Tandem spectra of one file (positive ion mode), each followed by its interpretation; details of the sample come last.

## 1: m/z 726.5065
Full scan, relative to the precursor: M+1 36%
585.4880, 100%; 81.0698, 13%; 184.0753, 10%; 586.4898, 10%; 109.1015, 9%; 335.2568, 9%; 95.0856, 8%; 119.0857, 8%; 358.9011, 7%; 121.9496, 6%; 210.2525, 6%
Composition C40H73NO8P+; not identified further. Likely class: Glycerophospholipids. (p = 1.00). Elutes at 563 s. Energy setting: 30.
Peak assignments: 81.0698 C6H9+ | 95.0856 C7H11+ | 109.1015 C8H13+ | 119.0857 C9H11+ | 184.0753 C12H10NO+ | 335.2568 C21H35O3+ | 585.4880 C38H65O4+

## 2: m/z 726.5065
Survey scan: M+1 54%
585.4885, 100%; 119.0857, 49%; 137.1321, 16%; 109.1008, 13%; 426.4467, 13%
phosphatidylethanolamine; PE 35:4; C40H72NO8P; [M+H]+. Elutes at 557 s. Energy setting: 30.
Peak assignments: 109.1008 C8H13+ | 119.0857 C9H11+ | 137.1321 C10H17+

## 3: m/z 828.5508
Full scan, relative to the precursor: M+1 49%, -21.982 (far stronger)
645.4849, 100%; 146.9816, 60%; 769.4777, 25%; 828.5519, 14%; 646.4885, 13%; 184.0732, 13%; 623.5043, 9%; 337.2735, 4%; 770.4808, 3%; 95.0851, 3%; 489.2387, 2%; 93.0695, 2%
C46H80NNaO8P+; most likely C46H80NO8P as [M+Na]+. No structure assigned. Likely class: Glycerophospholipids. (p = 0.98). Elutes at 558 s. Energy setting: 30.
Peak assignments: 146.9816 C2H5NaO4P+ | 769.4777 C43H71NaO8P+ (C3H9N lost) | 828.5519 C46H80NNaO8P+ precursor

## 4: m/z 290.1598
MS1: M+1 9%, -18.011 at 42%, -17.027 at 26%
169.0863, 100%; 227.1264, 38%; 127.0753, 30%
C13H24NO6+; most likely C13H20O6 as [M+NH4]+. No structure assigned. (p = 0.95). Elutes at 555 s. Energy setting: 30.
Peak assignments: 127.0753 C7H11O2+ | 169.0863 C9H13O3+ | 227.1264 C12H19O4+ (CH5NO2 lost)

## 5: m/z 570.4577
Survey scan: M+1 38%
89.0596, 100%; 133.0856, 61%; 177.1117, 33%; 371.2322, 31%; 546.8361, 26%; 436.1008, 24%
C29H64NO9+; most likely C29H60O9 as [M+NH4]+. No structure assigned. Likely class: Organooxygen compounds. (p = 0.93). Elutes at 557 s. Energy setting: 30.
Peak assignments: 89.0596 C4H9O2+ | 133.0856 C6H13O3+ | 177.1117 C8H17O4+
Chance of each structure for C29H60O9 [M+NH4]+: CCCCCCCCCCCC(C)OCCOCCOCCOCCOCCOCCOCCOCCO: 26% | CCCCCCCCCCCCCOCCOCCOCCOCCOCCOCCOCCOCCO: 14% | CCCCCCCCCCC(CC)OCCOCCOCCOCCOCCOCCOCCOCCO (in silico): 4% | CCCCCCC(CCCCCC)OCCOCCOCCOCCOCCOCCOCCOCCO (in silico): 3% | other: 53%

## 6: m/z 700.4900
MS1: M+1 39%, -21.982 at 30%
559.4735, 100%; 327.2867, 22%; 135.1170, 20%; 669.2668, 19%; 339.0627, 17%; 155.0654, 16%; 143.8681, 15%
phosphatidylethanolamine; PE 33:3; C38H70NO8P; [M+H]+. Elutes at 563 s. Energy setting: 30.
Peak assignments: 135.1170 C10H15+

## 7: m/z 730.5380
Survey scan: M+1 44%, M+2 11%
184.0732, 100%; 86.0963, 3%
Composition C40H77NO8P+; not identified further. Likely class: Glycerophospholipids. (p = 1.00). Elutes at 556 s. Energy setting: 30.
Peak assignments: 184.0732 C5H15NO4P+

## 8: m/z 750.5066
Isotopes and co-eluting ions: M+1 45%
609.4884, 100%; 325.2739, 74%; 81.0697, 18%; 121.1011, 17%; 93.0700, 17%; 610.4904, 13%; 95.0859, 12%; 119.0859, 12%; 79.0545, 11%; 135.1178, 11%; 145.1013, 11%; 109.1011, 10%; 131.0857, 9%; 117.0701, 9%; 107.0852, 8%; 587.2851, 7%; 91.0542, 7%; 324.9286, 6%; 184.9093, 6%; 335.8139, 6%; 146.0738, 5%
[M+H]+ of PE 37:6, C42H72NO8P (rule-based lipid annotation). Only the total of carbons and double bonds is known. Elutes at 561 s. Energy setting: 30.
Peak assignments: 79.0545 C6H7+ | 81.0697 C6H9+ | 91.0542 C7H7+ | 93.0700 C7H9+ | 95.0859 C7H11+ | 107.0852 C8H11+ | 109.1011 C8H13+ | 117.0701 C9H9+ | 119.0859 C9H11+ | 121.1011 C9H13+ | 131.0857 C10H11+ | 145.1013 C11H13+ | 325.2739 C20H37O3+ | 609.4884 C36H68NO4P+•

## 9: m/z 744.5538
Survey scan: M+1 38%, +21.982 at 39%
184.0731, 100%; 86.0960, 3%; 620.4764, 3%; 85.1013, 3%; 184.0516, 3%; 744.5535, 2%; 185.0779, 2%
Composition C41H79NO8P+; not identified further. Likely class: Glycerophospholipids. (p = 1.00). Elutes at 560 s. Energy setting: 30.
Peak assignments: 184.0731 C5H15NO4P+ | 744.5535 C41H79NO8P+ precursor

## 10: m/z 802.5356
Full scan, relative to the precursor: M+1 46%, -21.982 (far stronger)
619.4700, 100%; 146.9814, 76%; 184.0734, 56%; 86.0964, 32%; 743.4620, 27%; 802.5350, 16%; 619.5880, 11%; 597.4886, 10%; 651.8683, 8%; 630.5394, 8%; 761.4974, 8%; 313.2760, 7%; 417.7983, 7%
C44H78NNaO8P+; most likely C44H78NO8P as [M+Na]+. No structure assigned. Likely class: Glycerophospholipids. (p = 0.95). Elutes at 556 s. Energy setting: 30.
Peak assignments: 86.0964 C5H12N+ | 146.9814 C2H5NaO4P+ | 743.4620 C41H69NaO8P+ (C3H9N lost) | 802.5350 C44H78NNaO8P+ precursor

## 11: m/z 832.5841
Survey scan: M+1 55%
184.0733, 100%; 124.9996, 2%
C48H83NO8P+; most likely C48H82NO8P as [M+H]+. No structure assigned. Likely class: Glycerophospholipids. (p = 0.99). Elutes at 564 s. Energy setting: 30.
Peak assignments: 184.0733 C5H15NO4P+

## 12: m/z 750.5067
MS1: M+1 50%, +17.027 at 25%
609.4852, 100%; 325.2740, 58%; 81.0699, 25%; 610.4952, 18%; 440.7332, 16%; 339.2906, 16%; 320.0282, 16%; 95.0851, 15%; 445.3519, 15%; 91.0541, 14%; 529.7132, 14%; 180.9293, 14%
[M+H]+ of PE 37:6, C42H72NO8P (rule-based lipid annotation). Elutes at 555 s. Energy setting: 30.
Peak assignments: 81.0699 C6H9+ | 91.0541 C7H7+ | 95.0851 C7H11+ | 325.2740 C20H37O3+ | 339.2906 C24H37N+• | 610.4952 C36H69NO4P+

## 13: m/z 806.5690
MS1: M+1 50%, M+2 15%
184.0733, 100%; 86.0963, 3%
[M+H]+ of PC 38:6, C46H80NO8P. (p = 0.96). Elutes at 559 s. Energy setting: 30.
Peak assignments: 184.0733 C5H15NO4P+

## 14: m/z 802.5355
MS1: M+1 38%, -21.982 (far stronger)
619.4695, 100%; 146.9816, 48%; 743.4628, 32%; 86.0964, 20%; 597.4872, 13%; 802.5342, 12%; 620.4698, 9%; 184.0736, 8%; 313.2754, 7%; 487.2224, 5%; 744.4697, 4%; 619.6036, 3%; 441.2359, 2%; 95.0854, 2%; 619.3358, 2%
C44H78NNaO8P+; most likely C44H78NO8P as [M+Na]+. No structure assigned. Likely class: Glycerophospholipids. (p = 0.97). Elutes at 562 s. Energy setting: 30.
Peak assignments: 86.0964 C5H12N+ | 146.9816 C2H5NaO4P+ | 487.2224 C25H37NaO6P+ | 597.4872 C39H65O4+ | 743.4628 C41H69NaO8P+ (C3H9N lost) | 802.5342 C44H78NNaO8P+ precursor

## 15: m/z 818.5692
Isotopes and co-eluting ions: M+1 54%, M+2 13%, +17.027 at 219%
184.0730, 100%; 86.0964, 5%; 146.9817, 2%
C47H81NO8P+; most likely C47H80NO8P as [M+H]+. No structure assigned. Likely class: Glycerophospholipids. (p = 0.94). Elutes at 560 s. Energy setting: 30.
Peak assignments: 86.0964 C5H12N+ | 184.0730 C5H15NO4P+

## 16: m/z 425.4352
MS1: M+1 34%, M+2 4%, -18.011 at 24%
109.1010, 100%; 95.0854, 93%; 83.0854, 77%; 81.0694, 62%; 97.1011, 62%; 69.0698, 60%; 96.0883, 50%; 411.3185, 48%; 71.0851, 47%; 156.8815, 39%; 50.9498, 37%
C28H57O2+; most likely C28H56O2 as [M+H]+. No structure assigned. Likely class: Fatty Acyls. (p = 0.83). Elutes at 562 s. Energy setting: 30.
Peak assignments: 69.0698 C5H9+ | 71.0851 C5H11+ | 81.0694 C6H9+ | 83.0854 C6H11+ | 95.0854 C7H11+ | 97.1011 C7H13+ | 109.1010 C8H13+
Chance of each structure for C28H56O2 [M+H]+: octacos-11-ene-1,28-diol, OCCCCCCCCCCC=CCCCCCCCCCCCCCCCCO: 5% | 16-hydroxy-26-methylheptacosan-2-one, CC(=O)CCCCCCCCCCCCCC(O)CCCCCCCCCC(C)C: 4% | octacos-10-ene-1,12-diol, CCCCCCCCCCCCCCCCC(O)C=CCCCCCCCCCO: 4% | 5-hydroxyoctacosan-9-one, CCCCCCCCCCCCCCCCCCCC(=O)CCCC(O)CCCC: 3% | other: 84%

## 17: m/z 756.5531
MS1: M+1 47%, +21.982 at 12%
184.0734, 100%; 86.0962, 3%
C42H79NO8P+; most likely C42H78NO8P as [M+H]+. No structure assigned. Likely class: Glycerophospholipids. (p = 0.98). Elutes at 558 s. Energy setting: 30.
Peak assignments: 184.0734 C5H15NO4P+

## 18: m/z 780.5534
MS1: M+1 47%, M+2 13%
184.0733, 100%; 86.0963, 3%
C44H79NO8P+; most likely C44H78NO8P as [M+H]+. No structure assigned. Likely class: Glycerophospholipids. (p = 1.00). Elutes at 559 s. Energy setting: 30.
Peak assignments: 184.0733 C5H15NO4P+

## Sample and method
Instrument: Thermo Orbitrap ID-X Tribrid
Method: positive mode lipidomics, C18
Run type: pooled QC
Run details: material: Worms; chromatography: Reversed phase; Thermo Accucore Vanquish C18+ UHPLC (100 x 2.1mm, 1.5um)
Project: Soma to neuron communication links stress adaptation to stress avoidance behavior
